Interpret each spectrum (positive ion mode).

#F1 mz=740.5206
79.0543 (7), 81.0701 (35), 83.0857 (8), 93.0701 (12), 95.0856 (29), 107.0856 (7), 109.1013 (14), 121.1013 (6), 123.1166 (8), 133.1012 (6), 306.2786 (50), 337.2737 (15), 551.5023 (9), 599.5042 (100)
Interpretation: Fragments are those of a phosphatidylethanolamine. Mass fits PE 36:4, C41H74NO8P, as [M+H]+. Observed at 321 s.
Peak formulas, by exact mass: 599.5042 C39H67O4+ | 551.5023 C35H67O4+ | 337.2737 C21H37O3+ | 306.2786 C20H36NO+ | 133.1012 C10H13+ | 123.1166 C9H15+ | 121.1013 C9H13+ | 109.1013 C8H13+ | 107.0856 C8H11+ | 95.0856 C7H11+ | 93.0701 C7H9+ | 83.0857 C6H11+ | 81.0701 C6H9+ | 79.0543 C6H7+

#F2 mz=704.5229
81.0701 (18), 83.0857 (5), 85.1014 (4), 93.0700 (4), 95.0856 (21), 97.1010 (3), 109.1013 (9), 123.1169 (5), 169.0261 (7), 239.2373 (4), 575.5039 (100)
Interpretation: Composition C38H75NO8P+; not identified further. Likely class: Glycerophospholipids. Observed at 321 s.
Peak formulas, by exact mass: 575.5039 C37H67O4+ | 169.0261 C4H10O5P+ | 123.1169 C9H15+ | 109.1013 C8H13+ | 95.0856 C7H11+ | 93.0700 C7H9+ | 85.1014 C6H13+ | 83.0857 C6H11+ | 81.0701 C6H9+

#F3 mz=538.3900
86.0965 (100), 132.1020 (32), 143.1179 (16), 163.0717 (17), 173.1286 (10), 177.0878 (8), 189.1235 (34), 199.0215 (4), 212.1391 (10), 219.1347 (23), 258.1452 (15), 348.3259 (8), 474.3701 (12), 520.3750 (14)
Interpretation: Not annotated. Observed at 322 s.

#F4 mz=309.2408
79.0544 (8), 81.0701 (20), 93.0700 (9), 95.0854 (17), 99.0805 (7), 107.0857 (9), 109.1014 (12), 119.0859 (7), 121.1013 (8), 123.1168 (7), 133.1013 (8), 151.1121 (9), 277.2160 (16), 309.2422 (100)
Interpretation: Composition C19H33O3+; not identified further. Likely class: Fatty Acyls. Observed at 323 s.
Peak formulas, by exact mass: 309.2422 precursor | 277.2160 C18H29O2+ | 151.1121 C10H15O+ | 133.1013 C10H13+ | 123.1168 C9H15+ | 121.1013 C9H13+ | 119.0859 C9H11+ | 109.1014 C8H13+ | 107.0857 C8H11+ | 99.0805 C6H11O+ | 95.0854 C7H11+ | 93.0700 C7H9+ | 81.0701 C6H9+ | 79.0544 C6H7+

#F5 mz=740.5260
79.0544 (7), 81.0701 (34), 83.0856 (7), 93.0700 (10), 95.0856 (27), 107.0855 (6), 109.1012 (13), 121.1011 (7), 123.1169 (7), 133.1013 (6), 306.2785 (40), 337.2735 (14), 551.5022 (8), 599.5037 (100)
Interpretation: Fragments are those of a phosphatidylethanolamine. Mass fits PE 36:4, C41H74NO8P, as [M+H]+. Sum composition; the individual chains are not resolved. Observed at 323 s.
Peak formulas, by exact mass: 599.5037 C39H67O4+ | 551.5022 C35H67O4+ | 337.2735 C21H37O3+ | 306.2785 C20H36NO+ | 133.1013 C10H13+ | 123.1169 C9H15+ | 121.1011 C9H13+ | 109.1012 C8H13+ | 107.0855 C8H11+ | 95.0856 C7H11+ | 93.0700 C7H9+ | 83.0856 C6H11+ | 81.0701 C6H9+ | 79.0544 C6H7+

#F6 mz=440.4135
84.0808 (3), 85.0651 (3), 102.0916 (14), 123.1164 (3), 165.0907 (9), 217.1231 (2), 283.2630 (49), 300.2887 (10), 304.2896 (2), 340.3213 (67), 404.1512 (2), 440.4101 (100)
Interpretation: C27H54NO3+; most likely C27H53NO3 as [M+H]+. No structure assigned. Likely class: Fatty Acyls. Observed at 326 s.
Peak formulas, by exact mass: 440.4101 precursor | 340.3213 C21H42NO2+ | 300.2887 C18H38NO2+ | 283.2630 C18H35O2+ | 165.0907 C10H13O2+ | 123.1164 C9H15+ | 102.0916 C5H12NO+ | 84.0808 C5H10N+
Possible structures for C27H53NO3 [M+H]+ (probability): CCCCCCCCCCCCCCCC(=O)OCCN1C(C)(C)CC(O)CC1(C)C (in silico): 0.20 | not listed: 0.80

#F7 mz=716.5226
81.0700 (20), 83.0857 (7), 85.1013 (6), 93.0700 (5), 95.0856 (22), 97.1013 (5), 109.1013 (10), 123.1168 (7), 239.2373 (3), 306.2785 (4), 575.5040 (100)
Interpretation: Level 3: PE 34:2 | C39H74NO8P | [M+H]+. Sum composition; the individual chains are not resolved. Observed at 327 s.
Peak formulas, by exact mass: 575.5040 C37H67O4+ | 123.1168 C9H15+ | 109.1013 C8H13+ | 97.1013 C7H13+ | 95.0856 C7H11+ | 93.0700 C7H9+ | 85.1013 C6H13+ | 83.0857 C6H11+ | 81.0700 C6H9+

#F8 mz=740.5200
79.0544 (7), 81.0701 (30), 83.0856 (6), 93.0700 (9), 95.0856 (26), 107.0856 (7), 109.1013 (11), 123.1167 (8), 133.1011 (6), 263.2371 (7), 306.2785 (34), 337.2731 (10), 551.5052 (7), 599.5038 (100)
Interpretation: [M+H]+ of PE 36:4, C41H74NO8P (rule-based lipid annotation). Observed at 328 s.
Peak formulas, by exact mass: 599.5038 C39H67O4+ | 551.5052 C35H67O4+ | 337.2731 C21H37O3+ | 306.2785 C20H36NO+ | 263.2371 C18H31O+ | 133.1011 C10H13+ | 123.1167 C9H15+ | 109.1013 C8H13+ | 107.0856 C8H11+ | 95.0856 C7H11+ | 93.0700 C7H9+ | 83.0856 C6H11+ | 81.0701 C6H9+ | 79.0544 C6H7+

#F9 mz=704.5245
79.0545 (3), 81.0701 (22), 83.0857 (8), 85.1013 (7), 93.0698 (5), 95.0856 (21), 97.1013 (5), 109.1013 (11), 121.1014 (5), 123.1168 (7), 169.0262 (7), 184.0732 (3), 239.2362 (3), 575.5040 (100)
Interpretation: Composition C38H75NO8P+; not identified further. Likely class: Glycerophospholipids. Observed at 331 s.
Peak formulas, by exact mass: 575.5040 C37H67O4+ | 169.0262 C4H10O5P+ | 123.1168 C9H15+ | 121.1014 C9H13+ | 109.1013 C8H13+ | 97.1013 C7H13+ | 95.0856 C7H11+ | 93.0698 C7H9+ | 85.1013 C6H13+ | 83.0857 C6H11+ | 81.0701 C6H9+

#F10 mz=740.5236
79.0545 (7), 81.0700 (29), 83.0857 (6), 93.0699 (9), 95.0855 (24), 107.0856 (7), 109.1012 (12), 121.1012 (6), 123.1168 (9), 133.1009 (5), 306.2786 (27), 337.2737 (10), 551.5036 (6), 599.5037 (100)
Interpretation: Fragments are those of a phosphatidylethanolamine. Mass fits PE 36:4, C41H74NO8P, as [M+H]+. Sum composition; the individual chains are not resolved. Observed at 331 s.
Peak formulas, by exact mass: 599.5037 C39H67O4+ | 551.5036 C35H67O4+ | 337.2737 C21H37O3+ | 306.2786 C20H36NO+ | 133.1009 C10H13+ | 123.1168 C9H15+ | 121.1012 C9H13+ | 109.1012 C8H13+ | 107.0856 C8H11+ | 95.0855 C7H11+ | 93.0699 C7H9+ | 83.0857 C6H11+ | 81.0700 C6H9+ | 79.0545 C6H7+

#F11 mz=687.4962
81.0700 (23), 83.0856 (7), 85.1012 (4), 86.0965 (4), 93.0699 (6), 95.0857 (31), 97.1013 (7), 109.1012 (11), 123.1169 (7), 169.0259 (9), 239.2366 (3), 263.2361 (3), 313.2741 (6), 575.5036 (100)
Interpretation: C38H72O8P+; most likely C38H71O8P as [M+H]+. No structure assigned. Likely class: Glycerophospholipids. Observed at 332 s.
Peak formulas, by exact mass: 575.5036 C37H67O4+ | 313.2741 C19H37O3+ | 169.0259 C4H10O5P+ | 123.1169 C9H15+ | 109.1012 C8H13+ | 97.1013 C7H13+ | 95.0857 C7H11+ | 93.0699 C7H9+ | 83.0856 C6H11+ | 81.0700 C6H9+
Possible structures for C38H71O8P [M+H]+ (probability): CCCCCC=CCC=CCCCCCCCC(=O)OC(COC(=O)CCCCCCCCCCCCCCC)COP(=O)(O)OC: 0.30 | CCCCCC=CCC=CCCCCCCCC(=O)OCC(COP(=O)(O)OC)OC(=O)CCCCCCCCCCCCCCC (in silico): 0.05 | not listed: 0.65

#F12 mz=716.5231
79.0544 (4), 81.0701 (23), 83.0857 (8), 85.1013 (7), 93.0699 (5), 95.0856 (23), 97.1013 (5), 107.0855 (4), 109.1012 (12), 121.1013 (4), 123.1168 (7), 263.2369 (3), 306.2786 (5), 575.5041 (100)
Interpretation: Level 3: PE 34:2 | C39H74NO8P | [M+H]+. Observed at 333 s.
Peak formulas, by exact mass: 575.5041 C37H67O4+ | 306.2786 C20H36NO+ | 123.1168 C9H15+ | 109.1012 C8H13+ | 97.1013 C7H13+ | 95.0856 C7H11+ | 93.0699 C7H9+ | 85.1013 C6H13+ | 83.0857 C6H11+ | 81.0701 C6H9+

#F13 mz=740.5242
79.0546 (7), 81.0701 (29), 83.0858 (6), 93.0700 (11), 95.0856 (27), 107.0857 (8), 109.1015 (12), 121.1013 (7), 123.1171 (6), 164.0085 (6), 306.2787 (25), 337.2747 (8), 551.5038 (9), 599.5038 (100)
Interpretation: Lipid: PE 36:4 (C41H74NO8P, [M+H]+). Sum composition; the individual chains are not resolved. Observed at 333 s.
Peak formulas, by exact mass: 599.5038 C39H67O4+ | 551.5038 C35H67O4+ | 337.2747 C21H37O3+ | 306.2787 C20H36NO+ | 123.1171 C9H15+ | 121.1013 C9H13+ | 109.1015 C8H13+ | 107.0857 C8H11+ | 95.0856 C7H11+ | 93.0700 C7H9+ | 83.0858 C6H11+ | 81.0701 C6H9+ | 79.0546 C6H7+

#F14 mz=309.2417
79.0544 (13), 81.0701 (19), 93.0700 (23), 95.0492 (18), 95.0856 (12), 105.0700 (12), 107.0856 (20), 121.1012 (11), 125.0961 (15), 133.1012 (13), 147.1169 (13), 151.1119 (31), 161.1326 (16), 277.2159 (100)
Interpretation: Composition C19H33O3+; not identified further. Observed at 334 s.
Peak formulas, by exact mass: 277.2159 C18H29O2+ | 161.1326 C12H17+ | 151.1119 C10H15O+ | 147.1169 C11H15+ | 133.1012 C10H13+ | 125.0961 C8H13O+ | 121.1012 C9H13+ | 107.0856 C8H11+ | 105.0700 C8H9+ | 95.0856 C7H11+ | 95.0492 C6H7O+ | 93.0700 C7H9+ | 81.0701 C6H9+ | 79.0544 C6H7+

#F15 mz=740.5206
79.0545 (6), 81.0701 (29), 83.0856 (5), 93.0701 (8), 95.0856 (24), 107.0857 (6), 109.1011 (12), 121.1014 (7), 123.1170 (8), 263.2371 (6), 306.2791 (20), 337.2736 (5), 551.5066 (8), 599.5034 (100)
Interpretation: Level 3: PE 36:4 | C41H74NO8P | [M+H]+. Observed at 335 s.
Peak formulas, by exact mass: 599.5034 C39H67O4+ | 337.2736 C21H37O3+ | 306.2791 C20H36NO+ | 263.2371 C18H31O+ | 123.1170 C9H15+ | 121.1014 C9H13+ | 109.1011 C8H13+ | 107.0857 C8H11+ | 95.0856 C7H11+ | 93.0701 C7H9+ | 83.0856 C6H11+ | 81.0701 C6H9+ | 79.0545 C6H7+

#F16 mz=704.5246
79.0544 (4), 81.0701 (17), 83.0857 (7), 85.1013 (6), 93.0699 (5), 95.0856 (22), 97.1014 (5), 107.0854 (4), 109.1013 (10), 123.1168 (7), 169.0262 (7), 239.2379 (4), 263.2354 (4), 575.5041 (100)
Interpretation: Composition C38H75NO8P+; not identified further. Likely class: Glycerophospholipids. Observed at 337 s.
Peak formulas, by exact mass: 575.5041 C37H67O4+ | 239.2379 C16H31O+ | 169.0262 C4H10O5P+ | 123.1168 C9H15+ | 109.1013 C8H13+ | 97.1014 C7H13+ | 95.0856 C7H11+ | 93.0699 C7H9+ | 85.1013 C6H13+ | 83.0857 C6H11+ | 81.0701 C6H9+

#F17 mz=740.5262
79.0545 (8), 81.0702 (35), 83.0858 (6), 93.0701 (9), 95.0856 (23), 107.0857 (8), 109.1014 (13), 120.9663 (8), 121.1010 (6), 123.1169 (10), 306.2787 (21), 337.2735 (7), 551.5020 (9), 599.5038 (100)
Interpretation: [M+H]+ of PE 36:4, C41H74NO8P (rule-based lipid annotation). Sum composition; the individual chains are not resolved. Observed at 338 s.
Peak formulas, by exact mass: 599.5038 C39H67O4+ | 551.5020 C35H67O4+ | 337.2735 C21H37O3+ | 306.2787 C20H36NO+ | 123.1169 C9H15+ | 121.1010 C9H13+ | 109.1014 C8H13+ | 107.0857 C8H11+ | 95.0856 C7H11+ | 93.0701 C7H9+ | 83.0858 C6H11+ | 81.0702 C6H9+ | 79.0545 C6H7+

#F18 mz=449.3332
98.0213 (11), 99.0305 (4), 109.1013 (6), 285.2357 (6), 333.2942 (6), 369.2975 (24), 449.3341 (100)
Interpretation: Unassigned. Observed at 338 s.

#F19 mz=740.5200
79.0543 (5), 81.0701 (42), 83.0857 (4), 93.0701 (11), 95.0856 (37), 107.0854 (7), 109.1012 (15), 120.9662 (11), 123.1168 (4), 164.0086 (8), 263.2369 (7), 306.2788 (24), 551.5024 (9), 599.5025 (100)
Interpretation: PE 36:4, C41H74NO8P, [M+H]+; phosphatidylethanolamine by its class-specific fragments. Sum composition; the individual chains are not resolved. Observed at 338 s.
Peak formulas, by exact mass: 599.5025 C39H67O4+ | 551.5024 C35H67O4+ | 306.2788 C20H36NO+ | 263.2369 C18H31O+ | 123.1168 C9H15+ | 109.1012 C8H13+ | 107.0854 C8H11+ | 95.0856 C7H11+ | 93.0701 C7H9+ | 83.0857 C6H11+ | 81.0701 C6H9+ | 79.0543 C6H7+

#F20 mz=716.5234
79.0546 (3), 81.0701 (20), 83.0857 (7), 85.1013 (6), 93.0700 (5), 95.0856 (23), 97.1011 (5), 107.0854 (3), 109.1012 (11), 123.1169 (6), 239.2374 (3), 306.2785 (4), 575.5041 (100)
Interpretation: Lipid: PE 34:2 (C39H74NO8P, [M+H]+). Observed at 338 s.
Peak formulas, by exact mass: 575.5041 C37H67O4+ | 306.2785 C20H36NO+ | 123.1169 C9H15+ | 109.1012 C8H13+ | 97.1011 C7H13+ | 95.0856 C7H11+ | 93.0700 C7H9+ | 85.1013 C6H13+ | 83.0857 C6H11+ | 81.0701 C6H9+

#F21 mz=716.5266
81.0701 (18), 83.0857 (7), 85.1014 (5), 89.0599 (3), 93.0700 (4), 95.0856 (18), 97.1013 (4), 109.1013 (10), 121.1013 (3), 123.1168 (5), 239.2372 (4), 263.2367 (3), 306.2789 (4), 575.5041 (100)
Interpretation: Composition C39H75NO8P+; not identified further. Observed at 340 s.
Peak formulas, by exact mass: 575.5041 C37H67O4+ | 123.1168 C9H15+ | 109.1013 C8H13+ | 95.0856 C7H11+ | 93.0700 C7H9+ | 85.1014 C6H13+ | 83.0857 C6H11+ | 81.0701 C6H9+

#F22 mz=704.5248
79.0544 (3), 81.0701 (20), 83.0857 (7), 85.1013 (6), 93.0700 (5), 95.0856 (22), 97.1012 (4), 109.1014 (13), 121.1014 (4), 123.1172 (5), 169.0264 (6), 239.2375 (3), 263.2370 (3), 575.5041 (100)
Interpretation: Composition C38H75NO8P+; not identified further. Likely class: Glycerophospholipids. Observed at 342 s.
Peak formulas, by exact mass: 575.5041 C37H67O4+ | 169.0264 C4H10O5P+ | 123.1172 C9H15+ | 121.1014 C9H13+ | 109.1014 C8H13+ | 97.1012 C7H13+ | 95.0856 C7H11+ | 93.0700 C7H9+ | 85.1013 C6H13+ | 83.0857 C6H11+ | 81.0701 C6H9+

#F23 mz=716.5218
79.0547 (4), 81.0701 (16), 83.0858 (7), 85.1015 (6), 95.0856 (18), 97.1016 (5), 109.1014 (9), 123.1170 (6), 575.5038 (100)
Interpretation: Fragments are those of a phosphatidylethanolamine. Mass fits PE 34:2, C39H74NO8P, as [M+H]+. Sum composition; the individual chains are not resolved. Observed at 342 s.
Peak formulas, by exact mass: 575.5038 C37H67O4+ | 123.1170 C9H15+ | 109.1014 C8H13+ | 97.1016 C7H13+ | 95.0856 C7H11+ | 85.1015 C6H13+ | 83.0858 C6H11+ | 81.0701 C6H9+ | 79.0547 C6H7+

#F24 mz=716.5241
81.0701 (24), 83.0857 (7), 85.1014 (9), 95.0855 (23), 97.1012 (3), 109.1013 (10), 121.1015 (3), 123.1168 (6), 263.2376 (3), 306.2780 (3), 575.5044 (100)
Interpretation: Fragments are those of a phosphatidylethanolamine. Mass fits PE 34:2, C39H74NO8P, as [M+H]+. Sum composition; the individual chains are not resolved. Observed at 343 s.
Peak formulas, by exact mass: 575.5044 C37H67O4+ | 123.1168 C9H15+ | 109.1013 C8H13+ | 95.0855 C7H11+ | 85.1014 C6H13+ | 83.0857 C6H11+ | 81.0701 C6H9+

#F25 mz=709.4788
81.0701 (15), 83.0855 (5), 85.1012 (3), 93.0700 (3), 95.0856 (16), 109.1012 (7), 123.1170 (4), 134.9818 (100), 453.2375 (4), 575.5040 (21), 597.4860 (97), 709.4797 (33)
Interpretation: C38H71NaO8P+; most likely C38H71O8P as [M+Na]+. No structure assigned. Observed at 345 s.
Peak formulas, by exact mass: 709.4797 precursor | 453.2375 C22H39NaO6P+ | 134.9818 CH5NaO4P+ | 123.1170 C9H15+ | 109.1012 C8H13+ | 95.0856 C7H11+ | 83.0855 C6H11+ | 81.0701 C6H9+
Possible structures for C38H71O8P [M+Na]+ (probability): CCCCCC=CCC=CCCCCCCCC(=O)OC(COC(=O)CCCCCCCCCCCCCCC)COP(=O)(O)OC: 0.30 | CCCCCC=CCC=CCCCCCCCC(=O)OCC(COP(=O)(O)OC)OC(=O)CCCCCCCCCCCCCCC (in silico): 0.05 | CCCCCCC=CCC=CCCCCCCCC(=O)OC(COC(=O)CCCCCCCCCCCCCC)COP(=O)(O)OC: 0.04 | CCCCCC=CCC=CCCCCCCCCCC(=O)OC(COC(=O)CCCCCCCCCCCCC)COP(=O)(O)OC: 0.03 | not listed: 0.58

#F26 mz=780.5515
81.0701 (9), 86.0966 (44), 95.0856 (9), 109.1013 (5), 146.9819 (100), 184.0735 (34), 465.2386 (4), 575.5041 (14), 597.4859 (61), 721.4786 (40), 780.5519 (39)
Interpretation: C42H80NNaO8P+; most likely C42H80NO8P as [M+Na]+. No structure assigned. Likely class: Glycerophospholipids. Observed at 345 s.
Peak formulas, by exact mass: 780.5519 precursor | 721.4786 C39H71NaO8P+ | 146.9819 C2H5NaO4P+ | 109.1013 C8H13+ | 95.0856 C7H11+ | 86.0966 C5H12N+ | 81.0701 C6H9+

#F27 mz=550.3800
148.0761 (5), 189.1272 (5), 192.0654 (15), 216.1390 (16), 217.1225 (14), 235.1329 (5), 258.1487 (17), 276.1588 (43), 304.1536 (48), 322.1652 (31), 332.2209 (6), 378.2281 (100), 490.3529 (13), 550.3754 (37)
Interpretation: Unassigned. Observed at 346 s.

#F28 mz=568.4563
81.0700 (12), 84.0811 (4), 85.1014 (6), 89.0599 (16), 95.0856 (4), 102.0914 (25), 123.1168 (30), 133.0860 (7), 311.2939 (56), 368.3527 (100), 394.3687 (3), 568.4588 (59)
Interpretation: C33H62NO6+; most likely C33H61NO6 as [M+H]+. No structure assigned. Likely class: Fatty Acyls. Observed at 347 s.
Peak formulas, by exact mass: 568.4588 precursor | 368.3527 C23H46NO2+ | 311.2939 C20H39O2+ | 123.1168 C9H15+ | 102.0914 C5H12NO+ | 85.1014 C6H13+ | 84.0811 C5H10N+ | 81.0700 C6H9+
Possible structures for C33H61NO6 [M+H]+ (probability): CCCCCCCCCCCCCCCCCC(=O)OCCN1C(C)(C)CC(OC(=O)CCC(=O)O)CC1(C)C (in silico): 0.22 | not listed: 0.78

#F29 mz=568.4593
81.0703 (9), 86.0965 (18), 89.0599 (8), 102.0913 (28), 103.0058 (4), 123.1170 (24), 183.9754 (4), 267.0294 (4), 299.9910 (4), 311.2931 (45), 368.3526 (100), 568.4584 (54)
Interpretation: C33H62NO6+; most likely C33H61NO6 as [M+H]+. No structure assigned. Likely class: Fatty Acyls. Observed at 349 s.
Peak formulas, by exact mass: 568.4584 precursor | 368.3526 C23H46NO2+ | 311.2931 C20H39O2+ | 123.1170 C9H15+ | 102.0913 C5H12NO+ | 86.0965 C5H12N+ | 81.0703 C6H9+
Possible structures for C33H61NO6 [M+H]+ (probability): CCCCCCCCCCCCCCCCCC(=O)OCCN1C(C)(C)CC(OC(=O)CCC(=O)O)CC1(C)C (in silico): 0.22 | not listed: 0.78

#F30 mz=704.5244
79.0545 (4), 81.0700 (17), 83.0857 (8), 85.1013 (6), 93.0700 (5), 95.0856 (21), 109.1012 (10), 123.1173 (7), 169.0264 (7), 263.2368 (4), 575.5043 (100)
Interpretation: Composition C38H75NO8P+; not identified further. Likely class: Glycerophospholipids. Observed at 352 s.
Peak formulas, by exact mass: 575.5043 C37H67O4+ | 169.0264 C4H10O5P+ | 123.1173 C9H15+ | 109.1012 C8H13+ | 95.0856 C7H11+ | 93.0700 C7H9+ | 85.1013 C6H13+ | 83.0857 C6H11+ | 81.0700 C6H9+ | 79.0545 C6H7+

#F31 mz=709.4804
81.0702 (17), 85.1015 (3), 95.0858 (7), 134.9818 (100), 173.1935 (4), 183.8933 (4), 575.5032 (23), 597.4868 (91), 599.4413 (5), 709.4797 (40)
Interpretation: C38H71NaO8P+; most likely C38H71O8P as [M+Na]+. No structure assigned. Likely class: Glycerophospholipids. Observed at 355 s.
Peak formulas, by exact mass: 709.4797 precursor | 134.9818 CH5NaO4P+ | 95.0858 C7H11+ | 81.0702 C6H9+
Possible structures for C38H71O8P [M+Na]+ (probability): CCCCCC=CCC=CCCCCCCCC(=O)OC(COC(=O)CCCCCCCCCCCCCCC)COP(=O)(O)OC: 0.30 | CCCCCC=CCC=CCCCCCCCC(=O)OCC(COP(=O)(O)OC)OC(=O)CCCCCCCCCCCCCCC (in silico): 0.05 | CCCCCCC=CCC=CCCCCCCCC(=O)OC(COC(=O)CCCCCCCCCCCCCC)COP(=O)(O)OC: 0.04 | CCCCCC=CCC=CCCCCCCCCCC(=O)OC(COC(=O)CCCCCCCCCCCCC)COP(=O)(O)OC: 0.03 | not listed: 0.58

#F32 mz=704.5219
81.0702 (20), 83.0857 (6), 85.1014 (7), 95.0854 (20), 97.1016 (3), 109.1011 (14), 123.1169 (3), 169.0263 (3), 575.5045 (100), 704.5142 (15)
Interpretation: Composition C38H75NO8P+; not identified further. Likely class: Glycerophospholipids. Observed at 356 s.
Peak formulas, by exact mass: 575.5045 C37H67O4+ | 109.1011 C8H13+ | 95.0854 C7H11+ | 85.1014 C6H13+ | 83.0857 C6H11+ | 81.0702 C6H9+

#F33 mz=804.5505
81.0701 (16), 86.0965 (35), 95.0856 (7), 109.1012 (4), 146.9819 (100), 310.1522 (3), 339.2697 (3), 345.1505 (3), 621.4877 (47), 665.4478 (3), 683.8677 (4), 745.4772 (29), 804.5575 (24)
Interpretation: C44H80NNaO8P+; most likely C44H80NO8P as [M+Na]+. No structure assigned. Likely class: Glycerophospholipids. Observed at 357 s.
Peak formulas, by exact mass: 804.5575 precursor | 745.4772 C41H71NaO8P+ | 146.9819 C2H5NaO4P+ | 109.1012 C8H13+ | 95.0856 C7H11+ | 86.0965 C5H12N+ | 81.0701 C6H9+

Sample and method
Source: Zea mays, Bacillus subtilis
Mass spectrometer: Q-Exactive
Preparation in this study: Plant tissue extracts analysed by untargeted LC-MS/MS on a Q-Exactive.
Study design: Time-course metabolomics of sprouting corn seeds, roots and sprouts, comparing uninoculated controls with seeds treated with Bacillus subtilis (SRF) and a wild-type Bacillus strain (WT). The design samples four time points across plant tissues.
Time: time point T2
Material: seed
Title: Corn Time Laps II
Accession: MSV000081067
